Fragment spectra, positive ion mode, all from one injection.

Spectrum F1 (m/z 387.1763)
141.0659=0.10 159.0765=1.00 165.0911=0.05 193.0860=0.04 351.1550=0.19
Tentative composition C17H27N2O8+. Observed at 5.6 min.
Annotated peaks: m/z 351.1550 C17H23N2O6+ loss of 2 H2O; m/z 165.0911 C10H13O2+; m/z 159.0765 C6H11N2O3+; m/z 141.0659 C6H9N2O2+

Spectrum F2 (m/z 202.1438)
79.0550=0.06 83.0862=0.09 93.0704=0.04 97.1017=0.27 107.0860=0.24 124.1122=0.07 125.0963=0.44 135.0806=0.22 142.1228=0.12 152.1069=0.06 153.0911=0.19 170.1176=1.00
C10H20NO3+; most likely C10H19NO3 as [M+H]+. No structure assigned. Likely class: Fatty Acyls. Observed at 5.6 min.
Ranked candidates for C10H19NO3 [M+H]+: 0.42 methyl 9-amino-9-oxononanoate, COC(=O)CCCCCCCC(N)=O; 0.03 10-amino-10-oxodecanoic acid, NC(=O)CCCCCCCCC(=O)O; 0.03 8-amino-3,6-dimethyl-8-oxooctanoic acid, CC(CCC(C)CC(=O)O)CC(N)=O; 0.52 none of these
Annotated peaks: m/z 170.1176 C9H16NO2+ loss of CH4O; m/z 153.0911 C9H13O2+ loss of CH7NO; m/z 152.1069 C9H14NO+ loss of CH6O2; m/z 142.1228 C8H16NO+ loss of C2H4O2; m/z 135.0806 C9H11O+ loss of CH9NO2; m/z 125.0963 C8H13O+ loss of C2H7NO2; m/z 124.1122 C8H14N+ loss of C2H6O3; m/z 107.0860 C8H11+ loss of C2H9NO3; m/z 97.1017 C7H13+ loss of C3H7NO3; m/z 83.0862 C6H11+ loss of C4H9NO3; m/z 79.0550 C6H7+ loss of C4H13NO3

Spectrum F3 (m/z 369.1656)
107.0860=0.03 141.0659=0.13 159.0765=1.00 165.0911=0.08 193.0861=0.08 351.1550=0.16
Ion formula C17H25N2O7+; adduct and structure open. Likely class: Carboxylic acids and derivatives. Observed at 5.6 min.
Annotated peaks: m/z 351.1550 C17H23N2O6+ loss of H2O; m/z 193.0861 C11H13O3+ loss of C6H12N2O4; m/z 165.0911 C10H13O2+; m/z 159.0765 C6H11N2O3+; m/z 141.0659 C6H9N2O2+

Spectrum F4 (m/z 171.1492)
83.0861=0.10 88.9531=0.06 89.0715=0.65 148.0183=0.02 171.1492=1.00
C9H19N2O+; most likely C9H18N2O as [M+H]+. No structure assigned. Observed at 5.6 min.
Ranked candidates for C9H18N2O [M+H]+: 0.08 2-amino-N-cyclohexylpropanamide, CC(N)C(=O)NC1CCCCC1; 0.04 2-(methylamino)-N-(1-methylcyclopentyl)acetamide, CNCC(=O)NC1(C)CCCC1; 0.04 1-Cyclohexyl-3-ethylurea, CCNC(=O)NC1CCCCC1; 0.84 none of these
Annotated peaks: m/z 171.1492 precursor; m/z 89.0715 C3H9N2O+ loss of C6H10; m/z 83.0861 C6H11+ loss of C3H8N2O

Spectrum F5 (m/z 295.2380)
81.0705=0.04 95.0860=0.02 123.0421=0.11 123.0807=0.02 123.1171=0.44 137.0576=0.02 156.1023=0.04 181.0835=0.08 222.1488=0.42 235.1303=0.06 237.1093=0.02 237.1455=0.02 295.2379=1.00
C17H31N2O2+; most likely C17H30N2O2 as [M+H]+. No structure assigned. Observed at 5.6 min.
Ranked candidates for C17H30N2O2 [M+H]+: 0.07 CC1(C)CC(N2C(=O)CC(C(C)(C)C)C2=O)CC(C)(C)N1; 0.05 CCC(C)C1CC(=O)N(C2CC(C)(C)NC(C)(C)C2)C1=O; 0.04 CCCCC1CC(=O)N(C2CC(C)(C)NC(C)(C)C2)C1=O; 0.03 CC(C)CC1CC(=O)N(C2CC(C)(C)NC(C)(C)C2)C1=O; 0.81 none of these
Annotated peaks: m/z 295.2379 precursor; m/z 222.1488 C13H20NO2+ loss of C4H11N; m/z 156.1023 C8H14NO2+ loss of C9H17N; m/z 123.1171 C9H15+ loss of C8H16N2O2; m/z 123.0807 C8H11O+ loss of C9H20N2O; m/z 81.0705 C6H9+

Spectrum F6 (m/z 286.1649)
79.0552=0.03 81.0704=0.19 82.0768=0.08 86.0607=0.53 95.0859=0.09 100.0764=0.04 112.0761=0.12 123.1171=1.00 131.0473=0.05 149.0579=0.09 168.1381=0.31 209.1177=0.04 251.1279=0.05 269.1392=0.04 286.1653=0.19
C14H24NO5+; most likely C14H23NO5 as [M+H]+. No structure assigned. Observed at 5.7 min.
Ranked candidates for C14H23NO5 [M+H]+: 0.21 CC1(C)CC(OC(=O)CCC(=O)O)CC(C)(C)N1C=O (in silico); 0.79 none of these
Annotated peaks: m/z 286.1653 precursor; m/z 251.1279 C14H19O4+ loss of H2O + NH3; m/z 209.1177 C12H17O3+ loss of C2H7NO2; m/z 168.1381 C10H18NO+ loss of C4H6O4; m/z 123.1171 C9H15+ loss of C5H9NO5; m/z 112.0761 C6H10NO+ loss of C8H14O4; m/z 100.0764 C5H10NO+ loss of C9H14O4; m/z 95.0859 C7H11+ loss of C7H13NO5; m/z 86.0607 C4H8NO+; m/z 81.0704 C6H9+

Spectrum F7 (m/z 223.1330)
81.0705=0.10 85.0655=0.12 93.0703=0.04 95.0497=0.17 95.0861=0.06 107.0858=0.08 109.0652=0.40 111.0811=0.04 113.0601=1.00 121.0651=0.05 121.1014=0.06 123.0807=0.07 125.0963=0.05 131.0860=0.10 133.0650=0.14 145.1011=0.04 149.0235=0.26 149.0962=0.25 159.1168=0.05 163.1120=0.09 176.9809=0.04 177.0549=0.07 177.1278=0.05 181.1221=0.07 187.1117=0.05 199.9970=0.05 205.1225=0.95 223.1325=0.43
Ion formula C13H19O3+; adduct and structure open. Observed at 5.7 min.
Annotated peaks: m/z 223.1325 precursor; m/z 205.1225 C13H17O2+ loss of H2O; m/z 187.1117 C13H15O+ loss of 2 H2O; m/z 181.1221 C11H17O2+ loss of C2H2O; m/z 177.1278 C12H17O+ loss of CH2O2; m/z 163.1120 C11H15O+ loss of C2H4O2; m/z 159.1168 C12H15+ loss of CH2O2 + H2O; m/z 149.0962 C10H13O+ loss of C3H6O2; m/z 145.1011 C11H13+ loss of C2H6O3; m/z 133.0650 C9H9O+ loss of C4H10O2; m/z 131.0860 C10H11+ loss of C3H8O3; m/z 125.0963 C8H13O+ loss of C5H6O2; m/z 123.0807 C8H11O+ loss of C5H8O2; m/z 121.1014 C9H13+ loss of C4H6O3; m/z 121.0651 C8H9O+ loss of C5H10O2; m/z 113.0601 C6H9O2+ loss of C7H10O; m/z 111.0811 C7H11O+ loss of C6H8O2; m/z 109.0652 C7H9O+ loss of C6H10O2; m/z 107.0858 C8H11+ loss of C5H8O3; m/z 95.0861 C7H11+ loss of C6H8O3; m/z 95.0497 C6H7O+ loss of C7H12O2; m/z 93.0703 C7H9+ loss of C6H10O3; m/z 85.0655 C5H9O+ loss of C8H10O2; m/z 81.0705 C6H9+ loss of C7H10O3

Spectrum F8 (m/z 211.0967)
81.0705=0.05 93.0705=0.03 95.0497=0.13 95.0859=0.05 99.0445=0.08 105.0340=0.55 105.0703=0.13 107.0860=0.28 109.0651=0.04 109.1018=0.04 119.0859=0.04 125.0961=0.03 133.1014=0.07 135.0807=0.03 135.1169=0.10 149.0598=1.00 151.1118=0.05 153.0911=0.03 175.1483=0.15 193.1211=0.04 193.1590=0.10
C11H15O4+; most likely C11H14O4 as [M+H]+. No structure assigned. Likely class: Benzene and substituted derivatives. Observed at 5.8 min.
Ranked candidates for C11H14O4 [M+H]+: 0.37 2-(2-Hydroxyethoxy)ethyl benzoate, O=C(OCCOCCO)c1ccccc1; 0.63 none of these
Annotated peaks: m/z 149.0598 C9H9O2+ loss of C2H6O2; m/z 133.1014 C10H13+ loss of CH2O4; m/z 119.0859 C9H11+ loss of C2H4O4; m/z 107.0860 C8H11+ loss of C3H4O4; m/z 105.0703 C8H9+ loss of C3H6O4; m/z 105.0340 C7H5O+ loss of C4H10O3; m/z 99.0445 C5H7O2+ loss of C6H8O2; m/z 95.0859 C7H11+ loss of C4H4O4; m/z 95.0497 C6H7O+ loss of C5H8O3; m/z 81.0705 C6H9+ loss of C5H6O4

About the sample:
Source: Pseudo-nitzschia pungens
MS platform: Q Exactive
Study design: Non-targeted metabolomics of cell extracts from several Pseudo-nitzschia diatom species, compared with standards of domoic acid related compounds. The design compares species, with one extract per species.
Extract: 20% methanol
Method: Q Exactive, positive mode, top5 DDA
Material: cell extract
Dataset: Pseudonitzschia Cell Extracts 191228
MassIVE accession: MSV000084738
